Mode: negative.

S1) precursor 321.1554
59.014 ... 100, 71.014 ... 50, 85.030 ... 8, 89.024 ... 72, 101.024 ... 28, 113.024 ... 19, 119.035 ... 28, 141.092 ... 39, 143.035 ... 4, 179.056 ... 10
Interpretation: Ion C14H25O8-, likely [M-H]- of C14H26O8; structure open. CE 27.5.
Assigned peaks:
179.056 C6H11O6-
143.035 C6H7O4-
141.092 C8H13O2-
119.035 C4H7O4-
113.024 C5H5O3-
101.024 C4H5O3-
89.024 C3H5O3-
85.030 C4H5O2-
71.014 C3H3O2-
59.014 C2H3O2-

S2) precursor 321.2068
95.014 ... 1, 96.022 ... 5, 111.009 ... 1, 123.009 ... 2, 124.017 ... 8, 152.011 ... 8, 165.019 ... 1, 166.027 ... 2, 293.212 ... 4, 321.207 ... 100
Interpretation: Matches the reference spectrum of Rapanone. Formula C19H30O4, ion [M-H]-, structure CCCCCCCCCCCCCC1=C(O)C(=O)C=C(O)C1=O. Chain isomers are possible. CE 27.5.
Assigned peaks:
321.207 precursor
293.212 C18H29O3- (loss of CO)
166.027 C8H6O4-•
165.019 C8H5O4-
152.011 C7H4O4-•
124.017 C6H4O3-•
111.009 C5H3O3-
96.022 C5H4O2-•
95.014 C5H3O2-

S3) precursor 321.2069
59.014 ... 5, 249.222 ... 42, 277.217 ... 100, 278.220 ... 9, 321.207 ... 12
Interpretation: Ion C19H29O4-, likely [M-H]- of C19H30O4; structure open. CE 27.5.
Assigned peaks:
321.207 precursor
277.217 C18H29O2- (loss of CO2)
249.222 C17H29O- (loss of C2O3)
59.014 C2H3O2-

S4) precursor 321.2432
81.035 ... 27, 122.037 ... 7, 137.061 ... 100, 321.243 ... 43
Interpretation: Composition C20H33O3-; not identified further. CE 27.5.
Assigned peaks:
321.243 precursor
137.061 C8H9O2-
81.035 C5H5O-

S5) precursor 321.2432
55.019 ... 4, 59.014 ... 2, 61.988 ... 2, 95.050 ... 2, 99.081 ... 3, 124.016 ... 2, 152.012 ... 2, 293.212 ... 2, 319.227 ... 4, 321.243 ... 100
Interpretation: Composition C20H33O3-; not identified further. CE 27.5.
Assigned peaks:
321.243 precursor
293.212 C18H29O3- (loss of C2H4)
124.016 C6H4O3-•
99.081 C6H11O-
95.050 C6H7O-
59.014 C2H3O2-
55.019 C3H3O-

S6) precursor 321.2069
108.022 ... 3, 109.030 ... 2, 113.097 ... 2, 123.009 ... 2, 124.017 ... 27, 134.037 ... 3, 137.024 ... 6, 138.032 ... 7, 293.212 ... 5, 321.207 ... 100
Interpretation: Ion C19H29O4-, likely [M-H]- of C19H30O4; structure open. CE 27.5.
Chance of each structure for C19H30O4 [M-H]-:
0.30 Rapanone, CCCCCCCCCCCCCC1=C(O)C(=O)C=C(O)C1=O
0.04 CCCCCC(=O)CCCCCCCc1cc(O)cc(O)c1O (in silico)
0.03 CCCCCCc1c(O)cc(CCCCCCC=O)c(O)c1O (in silico)
0.63 not listed
Assigned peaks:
321.207 precursor
293.212 C18H29O3- (loss of CO)
138.032 C7H6O3-•
137.024 C7H5O3-
134.037 C8H6O2-•
124.017 C6H4O3-•
113.097 C7H13O-
109.030 C6H5O2-
108.022 C6H4O2-•

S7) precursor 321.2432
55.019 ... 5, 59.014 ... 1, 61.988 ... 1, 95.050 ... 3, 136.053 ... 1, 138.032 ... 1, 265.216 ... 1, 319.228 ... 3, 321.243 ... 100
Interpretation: Composition C20H33O3-; not identified further. CE 27.5.
Assigned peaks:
321.243 precursor
138.032 C7H6O3-•
136.053 C8H8O2-•
95.050 C6H7O-
59.014 C2H3O2-
55.019 C3H3O-

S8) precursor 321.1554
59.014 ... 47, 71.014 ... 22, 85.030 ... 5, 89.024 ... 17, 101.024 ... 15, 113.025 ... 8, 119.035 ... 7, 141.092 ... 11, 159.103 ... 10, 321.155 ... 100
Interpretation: Ion C14H25O8-, likely [M-H]- of C14H26O8; structure open. CE 27.5.
Assigned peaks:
321.155 precursor
159.103 C8H15O3-
141.092 C8H13O2-
119.035 C4H7O4-
113.025 C5H5O3-
101.024 C4H5O3-
89.024 C3H5O3-
85.030 C4H5O2-
71.014 C3H3O2-
59.014 C2H3O2-

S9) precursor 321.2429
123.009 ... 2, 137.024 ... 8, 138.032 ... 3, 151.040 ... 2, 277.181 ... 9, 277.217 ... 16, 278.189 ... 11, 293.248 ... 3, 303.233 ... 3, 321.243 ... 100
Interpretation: Ion formula probably C20H33O3-. CE 27.5.
Assigned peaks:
321.243 precursor
303.233 C20H31O2- (loss of H2O)
293.248 C19H33O2- (loss of CO)
278.189 C17H26O3-•
277.217 C18H29O2- (loss of C2H4O)
277.181 C17H25O3- (loss of C3H8)
151.040 C8H7O3-
138.032 C7H6O3-•
137.024 C7H5O3-

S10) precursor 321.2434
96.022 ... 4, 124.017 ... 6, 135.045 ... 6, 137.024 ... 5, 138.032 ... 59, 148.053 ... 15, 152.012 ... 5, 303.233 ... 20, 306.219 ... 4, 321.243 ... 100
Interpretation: Composition C20H33O3-; not identified further. CE 27.5.
Assigned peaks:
321.243 precursor
303.233 C20H31O2- (loss of H2O)
148.053 C9H8O2-•
138.032 C7H6O3-•
137.024 C7H5O3-
135.045 C8H7O2-
124.017 C6H4O3-•

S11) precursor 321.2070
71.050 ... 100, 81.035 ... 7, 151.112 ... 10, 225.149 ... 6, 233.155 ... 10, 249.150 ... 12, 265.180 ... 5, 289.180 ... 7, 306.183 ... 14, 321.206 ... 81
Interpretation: Ion C19H29O4-, likely [M-H]- of C19H30O4; structure open. CE 27.5.
Assigned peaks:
321.206 precursor
306.183 C18H26O4-•
289.180 C18H25O3- (loss of CH4O)
249.150 C15H21O3- (loss of C4H8O)
233.155 C15H21O2- (loss of C4H8O2)
225.149 C13H21O3- (loss of C6H8O)
151.112 C10H15O-
81.035 C5H5O-
71.050 C4H7O-

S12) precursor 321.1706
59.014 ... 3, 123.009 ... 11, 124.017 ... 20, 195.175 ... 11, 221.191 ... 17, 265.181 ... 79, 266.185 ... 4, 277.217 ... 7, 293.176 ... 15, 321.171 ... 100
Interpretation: Ion formula probably C18H25O5-. CE 27.5.
Assigned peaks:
321.171 precursor
293.176 C17H25O4- (loss of CO)
265.181 C16H25O3- (loss of C2O2)
221.191 C15H25O- (loss of C3O4)
124.017 C6H4O3-•
59.014 C2H3O2-

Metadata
Source given for the study: Ardisia japonica
Acquired on: Q Exactive
Data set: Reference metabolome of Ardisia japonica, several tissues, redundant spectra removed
